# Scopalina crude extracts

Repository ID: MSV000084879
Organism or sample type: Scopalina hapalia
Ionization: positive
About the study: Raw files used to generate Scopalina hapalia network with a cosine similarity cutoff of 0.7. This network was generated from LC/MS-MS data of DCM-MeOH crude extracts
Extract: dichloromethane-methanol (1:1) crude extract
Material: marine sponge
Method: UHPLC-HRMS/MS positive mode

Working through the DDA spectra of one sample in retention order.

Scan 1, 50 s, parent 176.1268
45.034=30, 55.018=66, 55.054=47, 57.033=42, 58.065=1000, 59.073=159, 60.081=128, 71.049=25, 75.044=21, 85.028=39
Composition C8H18NO3+; not identified further. Confidence 1.00.
Fragment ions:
m/z 60.081 C3H10N+
m/z 58.065 C3H8N+
m/z 57.033 C3H5O+
m/z 55.054 C4H7+
m/z 55.018 C3H3O+

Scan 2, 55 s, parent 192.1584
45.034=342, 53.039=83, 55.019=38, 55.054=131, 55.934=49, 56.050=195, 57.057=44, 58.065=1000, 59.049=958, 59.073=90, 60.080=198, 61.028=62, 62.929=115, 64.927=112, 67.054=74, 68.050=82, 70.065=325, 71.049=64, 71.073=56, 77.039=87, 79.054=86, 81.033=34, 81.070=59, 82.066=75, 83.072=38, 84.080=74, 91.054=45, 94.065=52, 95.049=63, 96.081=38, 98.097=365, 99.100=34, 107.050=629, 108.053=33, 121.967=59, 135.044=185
Composition C9H22NO3+; not identified further. Confidence 0.98.
Fragment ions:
m/z 98.097 C6H12N+ (loss of C3H10O3)
m/z 95.049 C6H7O+ (loss of C3H15NO2)
m/z 94.065 C6H8N+ (loss of C3H14O3)
m/z 91.054 C7H7+
m/z 84.080 C5H10N+
m/z 82.066 C5H8N+
m/z 81.070 C6H9+
m/z 79.054 C6H7+
m/z 77.039 C6H5+
m/z 71.049 C4H7O+
m/z 70.065 C4H8N+
m/z 68.050 C4H6N+
m/z 67.054 C5H7+
m/z 61.028 C2H5O2+
m/z 60.080 C3H10N+
m/z 59.049 C3H7O+
m/z 58.065 C3H8N+
m/z 56.050 C3H6N+
m/z 55.054 C4H7+
m/z 53.039 C4H5+
m/z 45.034 C2H5O+

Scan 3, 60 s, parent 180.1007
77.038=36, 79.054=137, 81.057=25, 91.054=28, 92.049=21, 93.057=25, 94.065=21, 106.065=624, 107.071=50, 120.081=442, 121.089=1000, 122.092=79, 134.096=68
C10H14NO2+; most likely C10H13NO2 as [M+H]+. No structure assigned. Likely class: Pyridines and derivatives. Confidence 0.77.
Fragment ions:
m/z 134.096 C9H12N+ (loss of CH2O2)
m/z 121.089 C8H11N+•
m/z 120.081 C8H10N+ (loss of C2H4O2)
m/z 106.065 C7H8N+ (loss of C3H6O2)
m/z 79.054 C6H7+

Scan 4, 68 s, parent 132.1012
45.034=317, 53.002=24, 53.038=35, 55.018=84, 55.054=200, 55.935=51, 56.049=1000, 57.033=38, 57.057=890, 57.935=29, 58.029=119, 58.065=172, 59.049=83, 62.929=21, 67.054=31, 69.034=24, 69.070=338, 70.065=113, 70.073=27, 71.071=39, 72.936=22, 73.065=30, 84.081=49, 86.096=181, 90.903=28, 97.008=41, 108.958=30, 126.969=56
C6H14NO2+; most likely C6H13NO2 as [M+H]+. No structure assigned. Confidence 0.95.
Candidates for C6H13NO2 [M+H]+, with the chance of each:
Isoleucine, CCC(C)C(N)C(=O)O: 0.25
something else: 0.75
Fragment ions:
m/z 86.096 C5H12N+ (loss of CH2O2)
m/z 84.081 C5H10N+ (loss of CH4O2)
m/z 70.065 C4H8N+ (loss of C2H6O2)
m/z 69.070 C5H9+ (loss of CH5NO2)
m/z 59.049 C3H7O+ (loss of C3H7NO)
m/z 58.065 C3H8N+ (loss of C3H6O2)
m/z 58.029 C2H4NO+ (loss of C4H10O)
m/z 56.049 C3H6N+ (loss of C3H8O2)
m/z 55.054 C4H7+ (loss of C2H7NO2)
m/z 55.018 C3H3O+ (loss of C3H11NO)
m/z 45.034 C2H5O+ (loss of C4H9NO)

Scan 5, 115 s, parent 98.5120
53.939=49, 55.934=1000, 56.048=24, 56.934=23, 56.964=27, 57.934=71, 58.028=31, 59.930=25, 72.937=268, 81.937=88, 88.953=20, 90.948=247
Unknown.

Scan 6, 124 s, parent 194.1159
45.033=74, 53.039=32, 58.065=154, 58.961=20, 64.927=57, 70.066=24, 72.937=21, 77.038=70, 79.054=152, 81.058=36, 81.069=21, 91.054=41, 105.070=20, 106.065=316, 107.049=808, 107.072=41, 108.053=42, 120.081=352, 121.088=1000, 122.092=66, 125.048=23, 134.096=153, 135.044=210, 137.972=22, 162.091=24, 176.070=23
Composition C11H16NO2+; not identified further. Confidence 0.99.
Fragment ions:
m/z 135.044 C8H7O2+ (loss of C3H9N)
m/z 134.096 C9H12N+ (loss of C2H4O2)
m/z 121.088 C8H11N+•
m/z 120.081 C8H10N+ (loss of C3H6O2)
m/z 107.049 C7H7O+ (loss of C4H9NO)
m/z 106.065 C7H8N+ (loss of C4H8O2)
m/z 91.054 C7H7+
m/z 79.054 C6H7+
m/z 77.038 C6H5+
m/z 58.065 C3H8N+
m/z 45.033 C2H5O+

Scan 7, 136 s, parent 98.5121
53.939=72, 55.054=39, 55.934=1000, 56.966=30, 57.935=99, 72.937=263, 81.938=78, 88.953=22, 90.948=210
No annotation.

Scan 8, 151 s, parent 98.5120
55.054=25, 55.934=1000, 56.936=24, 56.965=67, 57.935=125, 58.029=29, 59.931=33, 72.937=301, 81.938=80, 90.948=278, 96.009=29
No annotation.
